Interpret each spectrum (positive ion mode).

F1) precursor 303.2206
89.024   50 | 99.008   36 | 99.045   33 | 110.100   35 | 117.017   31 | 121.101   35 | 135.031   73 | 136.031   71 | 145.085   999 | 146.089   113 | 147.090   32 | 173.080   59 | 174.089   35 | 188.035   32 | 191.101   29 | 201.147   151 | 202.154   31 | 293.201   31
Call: Ion C16H31O5+, likely [M+H]+ of C16H30O5; structure open. (p = 0.92). RT = 403 s.
Candidates for C16H30O5 [M+H]+, with the chance of each: dibutyl 2-butoxybutanedioate, CCCCOC(=O)CC(OCCCC)C(=O)OCCCC (0.31); bis(2-methylpropyl) 2-(2-methylpropoxy)butanedioate, CC(C)COC(=O)CC(OCC(C)C)C(=O)OCC(C)C (0.08); other (0.61)
Peak assignments: 201.147 C11H21O3+; 173.080 C8H13O4+; 145.085 C7H13O3+; 89.024 C3H5O3+

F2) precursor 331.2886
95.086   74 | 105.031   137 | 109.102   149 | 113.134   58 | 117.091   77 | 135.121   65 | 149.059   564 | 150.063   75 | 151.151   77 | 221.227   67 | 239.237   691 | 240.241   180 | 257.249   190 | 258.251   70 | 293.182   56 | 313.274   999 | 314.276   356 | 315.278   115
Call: Ion C19H39O4+, likely [M+H]+ of C19H38O4; structure open. (p = 0.94). RT = 432 s.
Peak assignments: 313.274 C19H37O3+; 257.249 C16H33O2+; 239.237 C16H31O+; 221.227 C16H29+; 117.091 C6H13O2+; 113.134 C8H17+; 109.102 C8H13+; 95.086 C7H11+

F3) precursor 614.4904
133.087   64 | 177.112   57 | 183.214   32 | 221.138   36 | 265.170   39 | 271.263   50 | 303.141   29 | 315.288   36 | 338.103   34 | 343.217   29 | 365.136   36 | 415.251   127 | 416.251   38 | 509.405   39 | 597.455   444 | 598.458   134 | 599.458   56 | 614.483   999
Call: Ion C31H68NO10+, likely [M+NH4]+ of C31H64O10; structure open. Class: Organooxygen compounds. (p = 0.92). RT = 399 s.
Candidates for C31H64O10 [M+NH4]+, with the chance of each: CCCCCCCCCCCCCOCCOCCOCCOCCOCCOCCOCCOCCOCCO (0.30); CC(C)CCCCCCCCCCOCCOCCOCCOCCOCCOCCOCCOCCOCCO (0.07); CCCCCCCCCCC(C)COCCOCCOCCOCCOCCOCCOCCOCCOCCO (0.06); other (0.57)
Peak assignments: 614.483 C31H68NO10+ precursor; 597.455 C31H65O10+; 509.405 C27H57O8+; 416.251 C17H38NO10+; 415.251 C18H39O10+; 315.288 C19H39O3+; 303.141 C14H23O7+; 271.263 C17H35O2+; 221.138 C10H21O5+; 177.112 C8H17O4+

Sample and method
Organism or sample type: Homo sapiens
Acquired on: maXis
Preparation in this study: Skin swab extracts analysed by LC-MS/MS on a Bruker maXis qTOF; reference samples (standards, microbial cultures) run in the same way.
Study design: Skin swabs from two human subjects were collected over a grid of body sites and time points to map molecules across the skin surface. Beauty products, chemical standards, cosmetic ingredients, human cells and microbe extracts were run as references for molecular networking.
This injection: material: skin swab
Study: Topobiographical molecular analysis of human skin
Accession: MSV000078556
